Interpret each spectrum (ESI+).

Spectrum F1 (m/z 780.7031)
strong (>30%): 507.4400 [C32H59O4+] 780.7049 [precursor]
medium (5-30%): 481.4248 [C30H57O4+] 495.4406 [C31H59O4+] 509.4552 [C32H61O4+] 521.4526 523.4695 [C33H63O4+] 535.4703 [C34H63O4+] 537.4865 [C34H65O4+] 549.4854 [C35H65O4+] 563.5013 [C36H67O4+] 577.5175 [C37H69O4+]
weak (<5%): 479.4045 493.4183 551.4996 591.5348 [C38H71O4+] 597.4862 721.4709
Assignment: triacylglycerol; TG 45:1; C48H90O6; [M+NH4]+. Sum composition; the individual chains are not resolved. It comes off at 10.0 min.

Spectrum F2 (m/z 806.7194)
strong (>30%): 806.7182 [precursor]
medium (5-30%): 507.4380 [C32H59O4+] 509.4541 [C32H61O4+] 521.4532 [C33H61O4+] 533.4529 535.4680 547.4685 [C35H63O4+] 561.4835 563.5010 [C36H67O4+] 575.5002 [C37H67O4+]
weak (<5%): 519.4368 522.5204 549.4861 [C35H65O4+] 551.5007 [C35H67O4+] 577.5135 589.5150 603.5319 [C39H71O4+] 789.6899
Assignment: triacylglycerol; TG 47:2; C50H92O6; [M+NH4]+. It comes off at 10.0 min.

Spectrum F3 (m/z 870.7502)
strong (>30%): 571.4688 [C37H63O4+] 573.4829 575.4990 597.4839 [C39H65O4+] 599.4985 853.7213 870.7457 [precursor]
medium (5-30%): 261.2213 [C18H29O+] 263.2367 [C18H31O+] 601.5141 835.7119 867.9470
weak (<5%): 317.2473 337.2740 [C21H37O3+] 523.4539 525.4706 547.4672 625.5120
Assignment: The ion is best explained as C55H100NO6+. It comes off at 10.0 min.

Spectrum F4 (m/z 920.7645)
strong (>30%): 599.4996 [C39H67O4+] 601.5151 [C39H69O4+] 920.7609 [precursor]
medium (5-30%): 337.2733 [C21H37O3+] 573.4834 621.4843 [C41H65O4+] 623.4991 625.5161 [C41H69O4+] 647.4978 903.7385 [C59H99O6+ (loss of NH3)]
weak (<5%): 203.1787 [C15H23+] 269.2262 [C20H29+] 285.2210 [C20H29O+] 287.2361 [C20H31O+] 339.2888 [C21H39O3+] 597.4841 [C39H65O4+] 885.7235 917.8016
Assignment: Level 3: TG 56:8 | C59H98O6 | [M+NH4]+. It comes off at 10.0 min.

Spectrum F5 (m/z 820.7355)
strong (>30%): 521.4534 [C33H61O4+] 547.4686 [C35H63O4+] 549.4839 575.4999 [C37H67O4+] 577.5152 820.7302 [precursor]
medium (5-30%): 523.4695 [C33H63O4+] 603.5309 [C39H71O4+] 803.7051
weak (<5%): 237.2206 265.2520 818.0936
Assignment: [M+NH4]+ of TG 48:2, C51H94O6 (rule-based lipid annotation). It comes off at 10.1 min.

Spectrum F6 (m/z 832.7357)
strong (>30%): 832.7340 [precursor]
medium (5-30%): 533.4545 [C34H61O4+] 535.4702 [C34H63O4+] 537.4846 [C34H65O4+] 547.4676 559.4700 [C36H63O4+] 561.4839 573.4852 [C37H65O4+] 575.5009 [C37H67O4+] 587.5012 [C38H67O4+] 815.7086 [C52H95O6+ (loss of NH3)]
weak (<5%): 523.4691 [C33H63O4+] 545.4541 [C35H61O4+] 549.4854 [C35H65O4+] 577.5148 589.5182 [C38H69O4+] 601.5191 [C39H69O4+] 603.5308 [C39H71O4+]
Assignment: Lipid: TG 49:3 (C52H94O6, [M+NH4]+). It comes off at 10.1 min.

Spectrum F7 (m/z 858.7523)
strong (>30%): 561.4857 [C36H65O4+] 858.7476 [precursor]
medium (5-30%): 559.4695 [C36H63O4+] 563.5013 [C36H67O4+] 573.4850 [C37H65O4+] 575.5001 [C37H67O4+] 585.4854 [C38H65O4+] 587.5004 [C38H67O4+] 599.5012 [C39H67O4+] 601.5164 [C39H69O4+] 841.7224
weak (<5%): 261.2217 [C18H29O+] 537.4865 [C34H65O4+] 549.4851 [C35H65O4+] 571.4703 [C37H63O4+] 577.5162 [C37H69O4+] 823.7137 [C54H95O5+ (loss of H2O + NH3)] 840.8129
Assignment: The ion is best explained as C54H100NO6+. It comes off at 10.2 min.

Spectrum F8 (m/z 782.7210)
strong (>30%): 509.4541 [C32H61O4+] 523.4693 [C33H63O4+] 537.4846 [C34H65O4+] 782.7219 [precursor]
medium (5-30%): 184.0736 495.4383 [C31H59O4+] 551.5015 [C35H67O4+] 565.5161 [C36H69O4+]
weak (<5%): 481.4225
Assignment: Level 3: TG 45:0 | C48H92O6 | [M+NH4]+. It comes off at 10.2 min.

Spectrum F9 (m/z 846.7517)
strong (>30%): 547.4678 549.4828 573.4827 575.4979 601.5138 829.7221 846.7463 [precursor]
medium (5-30%): 263.2372 [C18H31O+] 313.2738 [C19H37O3+] 551.5028 [C35H67O4+] 577.5141 603.5296 811.7129 [C53H95O5+ (loss of H2O + NH3)] 844.0334
weak (<5%): 237.2218 [C16H29O+] 239.2375 245.2266 311.2578
Assignment: Formula only (level 4): ion C53H100NO6+; adduct uncertain. It comes off at 10.2 min.

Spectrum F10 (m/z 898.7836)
strong (>30%): 599.4993 601.5146 603.5306 625.5159 [C41H69O4+] 881.7537 [C57H101O6+ (loss of NH3)] 898.7787 [precursor]
medium (5-30%): 261.2216 [C18H29O+] 263.2374 [C18H31O+] 337.2744 [C21H37O3+] 339.2891 [C21H39O3+] 552.5042 575.5013 [C37H67O4+] 577.5131 597.4858 [C39H65O4+] 627.5317 [C41H71O4+] 863.7454 [C57H99O5+ (loss of H2O + NH3)] 895.8924
weak (<5%): 553.5078
Assignment: Lipid: TG 54:5 (C57H100O6, [M+NH4]+). Only the total of carbons and double bonds is known. It comes off at 10.3 min.

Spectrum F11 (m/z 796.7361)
strong (>30%): 523.4700 [C33H63O4+] 551.5018 [C35H67O4+] 796.7352 [precursor]
medium (5-30%): 495.4409 [C31H59O4+]
weak (<5%): 211.2063 239.2380 579.5346
Assignment: Lipid: TG 46:0 (C49H94O6, [M+NH4]+). It comes off at 10.3 min.

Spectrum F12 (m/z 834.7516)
strong (>30%): 537.4866 [C34H65O4+] 561.4866 [C36H65O4+] 575.5023 [C37H67O4+] 834.7509 [precursor]
medium (5-30%): 535.4703 [C34H63O4+] 547.4705 [C35H63O4+] 549.4858 [C35H65O4+] 563.5019 [C36H67O4+] 577.5176 [C37H69O4+] 589.5180 [C38H69O4+]
weak (<5%): 263.2375 313.2730 [C19H37O3+] 339.2903 533.4547 551.5022 [C35H67O4+] 591.5330 603.5314 817.7235 [C52H97O6+ (loss of NH3)]
Assignment: [M+NH4]+ of TG 49:2, C52H96O6 (rule-based lipid annotation). Sum composition; the individual chains are not resolved. It comes off at 10.3 min.

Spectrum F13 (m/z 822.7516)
strong (>30%): 523.4680 549.4835 551.5000 [C35H67O4+] 577.5143 822.7478 [precursor]
medium (5-30%): 521.4544 [C33H61O4+] 805.7237 [C51H97O6+ (loss of NH3)]
weak (<5%): 211.2055 239.2368 [C16H31O+] 265.2524 313.2733 547.7260 551.0211 579.5299 605.5474 820.1085
Assignment: triacylglycerol; TG 48:1; C51H96O6; [M+NH4]+. It comes off at 10.4 min.

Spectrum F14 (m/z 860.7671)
strong (>30%): 561.4854 [C36H65O4+] 563.5027 [C36H67O4+] 575.5021 [C37H67O4+] 587.5020 [C38H67O4+] 860.7659 [precursor]
medium (5-30%): 565.5162 [C36H69O4+] 573.4859 [C37H65O4+] 577.5177 [C37H69O4+] 589.5159 [C38H69O4+] 601.5177 [C39H69O4+] 603.5328 [C39H71O4+] 842.8282 843.7388 [C54H99O6+ (loss of NH3)]
weak (<5%): 263.2376 313.2746 551.4996 559.4733 825.7254
Assignment: [M+NH4]+ of TG 51:3, C54H98O6 (rule-based lipid annotation). It comes off at 10.4 min.

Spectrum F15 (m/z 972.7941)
strong (>30%): 972.7968 [precursor]
medium (5-30%): 627.5328 [C41H71O4+] 651.5281
weak (<5%): 203.1794 [C15H23+] 269.2252 [C20H29+] 287.2360 [C20H31O+] 311.2357 [C22H31O+] 313.2631 341.3045 [C21H41O3+] 575.4947 577.5244 [C40H67NO+•] 601.5119 603.5350 [C39H71O4+] 625.5193 [C41H69O4+] 653.5396 671.4996 [C45H67O4+] 673.5200 [C45H69O4+] 955.7630
Assignment: Ion C63H106NO6+, likely [M+NH4]+ of C63H102O6; structure open. Likely class: Glycerolipids. It comes off at 10.4 min.

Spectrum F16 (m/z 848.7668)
strong (>30%): 549.4853 [C35H65O4+] 551.5007 [C35H67O4+] 575.5007 [C37H67O4+] 577.5153 [C37H69O4+] 603.5334 [C39H71O4+] 848.7653 [precursor]
medium (5-30%): 239.2389 [C16H31O+] 263.2389 [C18H31O+] 313.2753 [C19H37O3+] 547.4720 [C35H63O4+] 577.0755 831.7419 [C53H99O6+ (loss of NH3)] 846.0457
weak (<5%): 245.2281 265.2543 573.6618 576.5121 813.7297
Assignment: triacylglycerol; TG 50:2; C53H98O6; [M+NH4]+. Only the total of carbons and double bonds is known. It comes off at 10.4 min.

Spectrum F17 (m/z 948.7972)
strong (>30%): 948.7970 [precursor]
medium (5-30%): 603.5314 [C39H71O4+] 627.5290 931.7696 [C61H103O6+ (loss of NH3)]
weak (<5%): 203.1802 [C15H23+] 269.2251 [C20H29+] 287.2359 [C20H31O+] 311.2391 [C22H31O+] 339.2880 [C21H39O3+] 341.3055 [C21H41O3+] 575.4991 577.5146 601.5139 625.5171 [C41H69O4+] 647.5012 [C43H67O4+] 649.5172 [C43H69O4+] 651.5312 [C43H71O4+] 675.5366
Assignment: [M+NH4]+ of TG 58:8, C61H102O6 (rule-based lipid annotation). It comes off at 10.4 min.

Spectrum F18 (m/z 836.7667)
strong (>30%): 537.4841 563.5002 [C36H67O4+] 577.5161 [C37H69O4+] 836.7650 [precursor]
medium (5-30%): 549.4840 551.5007 [C35H67O4+] 565.5158 [C36H69O4+] 591.5303
weak (<5%): 535.4677 579.5292
Assignment: [M+NH4]+ of TG 49:1, C52H98O6 (rule-based lipid annotation). It comes off at 10.5 min.

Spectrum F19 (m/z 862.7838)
strong (>30%): 563.5004 [C36H67O4+] 565.5167 [C36H69O4+] 575.5009 [C37H67O4+] 577.5157 [C37H69O4+] 589.5161 [C38H69O4+] 603.5323 [C39H71O4+] 862.7778 [precursor]
medium (5-30%): 561.4843 [C36H65O4+] 591.5319 [C38H71O4+] 845.7515
weak (<5%): 263.2366 265.2528 313.2729 549.4863 605.5443 860.0048
Assignment: [M+NH4]+ of TG 51:2, C54H100O6 (rule-based lipid annotation). Only the total of carbons and double bonds is known. It comes off at 10.5 min.

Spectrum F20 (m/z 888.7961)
strong (>30%): 589.5171 [C38H69O4+] 591.5325 [C38H71O4+] 601.5175 [C39H69O4+] 888.7957 [precursor]
medium (5-30%): 575.5027 [C37H67O4+] 587.5004 [C38H67O4+] 603.5323 [C39H71O4+] 615.5325 [C40H71O4+] 871.7719 [C56H103O6+ (loss of NH3)]
weak (<5%): 263.2371 339.2894 551.4999 577.5159 [C37H69O4+] 579.5324 617.5494 853.7593 870.8597 885.9502
Assignment: [M+NH4]+ of TG 53:3, C56H102O6 (rule-based lipid annotation). It comes off at 10.6 min.

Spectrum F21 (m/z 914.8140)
strong (>30%): 914.8136 [precursor]
medium (5-30%): 591.5336 [C38H71O4+] 601.5172 [C39H69O4+] 615.5325 [C40H71O4+] 617.5466 [C40H73O4+] 896.8737 897.7892 [C58H105O6+ (loss of NH3)]
weak (<5%): 589.5186 [C38H69O4+] 599.5070 [C39H67O4+] 603.5299 605.5496 [C39H73O4+] 610.8711 611.8831 612.8901 627.5367 [C41H71O4+] 632.6343 [C42H82NO2+] 634.6477 [C42H84NO2+] 641.5517 [C42H73O4+]
Assignment: [M+NH4]+ of TG 55:4, C58H104O6 (rule-based lipid annotation). Only the total of carbons and double bonds is known. It comes off at 10.6 min.

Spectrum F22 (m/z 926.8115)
strong (>30%): 926.8117 [precursor]
medium (5-30%): 577.5167 [C37H69O4+] 603.5323 [C39H71O4+] 605.5479 [C39H73O4+] 625.5170 [C41H69O4+] 627.5325 [C41H71O4+] 653.5477 [C43H73O4+] 909.7872 [C59H105O6+ (loss of NH3)]
weak (<5%): 287.2370 [C20H31O+] 313.2712 315.2677 [C22H35O+] 339.2885 [C21H39O3+] 341.3053 [C21H41O3+] 579.5291 601.5178 [C39H69O4+] 629.5491 [C41H73O4+] 891.7783 [C59H103O5+ (loss of H2O + NH3)] 923.8392
Assignment: triacylglycerol; TG 56:5; C59H104O6; [M+NH4]+. It comes off at 10.6 min.

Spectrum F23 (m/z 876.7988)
strong (>30%): 575.4989 577.5137 579.5272 603.5292 876.7931 [precursor]
medium (5-30%): 265.2524 [C18H33O+] 578.5280 578.8860 579.0916 579.2788 605.5393 [C38H71NO4+•] 859.7698 [C55H103O6+ (loss of NH3)] 873.9819
weak (<5%): 239.2375 313.2739 339.2895 [C21H39O3+] 601.5996 605.1430
Assignment: [M+NH4]+ of TG 52:2, C55H102O6 (rule-based lipid annotation). It comes off at 10.6 min.

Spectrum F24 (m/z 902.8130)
strong (>30%): 601.5164 [C39H69O4+] 603.5310 [C39H71O4+] 605.5464 [C39H73O4+] 902.8108 [precursor]
medium (5-30%): 575.5020 [C37H67O4+] 577.5176 [C37H69O4+] 629.5486 [C41H73O4+] 885.7872 [C57H105O6+ (loss of NH3)]
weak (<5%): 263.2375 265.2531 [C18H33O+] 339.2898 867.7741 899.9108
Assignment: Level 3: TG 54:3 | C57H104O6 | [M+NH4]+. Sum composition; the individual chains are not resolved. It comes off at 10.7 min.

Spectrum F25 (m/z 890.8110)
strong (>30%): 591.5341 [C38H71O4+] 890.8148 [precursor]
medium (5-30%): 577.5178 [C37H69O4+] 589.5170 [C38H69O4+] 593.5494 [C38H73O4+] 603.5340 [C39H71O4+] 605.5486 [C39H73O4+] 617.5493 [C40H73O4+]
weak (<5%): 575.5013 873.7861
Assignment: Level 3: TG 53:2 | C56H104O6 | [M+NH4]+. Only the total of carbons and double bonds is known. It comes off at 10.8 min.

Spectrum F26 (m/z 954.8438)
strong (>30%): 954.8433 [precursor]
medium (5-30%): 605.5486 [C39H73O4+] 633.5787 [C41H77O4+] 653.5479 [C43H73O4+] 655.5601 937.8170 [C61H109O6+ (loss of NH3)]
weak (<5%): 203.1805 [C15H23+] 269.2271 [C20H29+] 287.2374 [C20H31O+] 341.3040 [C21H41O3+] 577.5152 579.5297 607.5621 [C39H75O4+] 625.5161 [C41H69O4+] 627.5317 [C41H71O4+] 631.5627 [C41H75O4+] 681.5790 [C45H77O4+] 760.5819
Assignment: Level 3: TG 58:5 | C61H108O6 | [M+NH4]+. It comes off at 10.9 min.

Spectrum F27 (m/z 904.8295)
strong (>30%): 603.5302 605.5452 607.5604 631.5628 [C41H75O4+] 904.8250 [precursor]
medium (5-30%): 265.2531 [C18H33O+] 575.5019 [C37H67O4+] 577.5165 [C37H69O4+] 887.8021 [C57H107O6+ (loss of NH3)] 901.9191
weak (<5%): 339.2898 341.3047 579.5315 601.5980
Assignment: Lipid: TG 54:2 (C57H106O6, [M+NH4]+). It comes off at 10.9 min.

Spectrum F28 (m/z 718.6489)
strong (>30%): 369.3517 [C27H45+] 718.6484 [precursor]
medium (5-30%): 397.3848 [C29H49+]
weak (<5%): 147.1164 161.1326 189.1643 368.1870
Assignment: Fragments are those of a cholesteryl ester. Mass fits CE 22:4, C49H80O2, as [M+NH4]+. It comes off at 10.9 min.

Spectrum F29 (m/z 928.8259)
strong (>30%): 928.8294 [precursor]
medium (5-30%): 607.5643 [C39H75O4+] 627.5327 [C41H71O4+]
weak (<5%): 269.2280 [C20H29+] 287.2385 [C20H31O+] 341.3037 [C21H41O3+] 575.4843 575.5074 [C37H67O4+] 601.5210 [C39H69O4+] 603.5331 [C39H71O4+] 605.5410 [C38H71NO4+•] 606.5313 629.5438 631.5573 [C40H73NO4+•] 631.5834 [C38H79O6+] 655.5586 [C42H73NO4+•] 910.7855 911.7952
Assignment: Composition C59H110NO6+; not identified further. Likely class: Glycerolipids. It comes off at 10.9 min.

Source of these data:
Source: Homo sapiens
Study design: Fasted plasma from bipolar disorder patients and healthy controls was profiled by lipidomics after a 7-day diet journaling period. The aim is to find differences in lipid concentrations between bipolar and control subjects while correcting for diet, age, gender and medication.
Method: positive mode QTOF
Clinical group: healthy control
Material: fasted plasma
Study: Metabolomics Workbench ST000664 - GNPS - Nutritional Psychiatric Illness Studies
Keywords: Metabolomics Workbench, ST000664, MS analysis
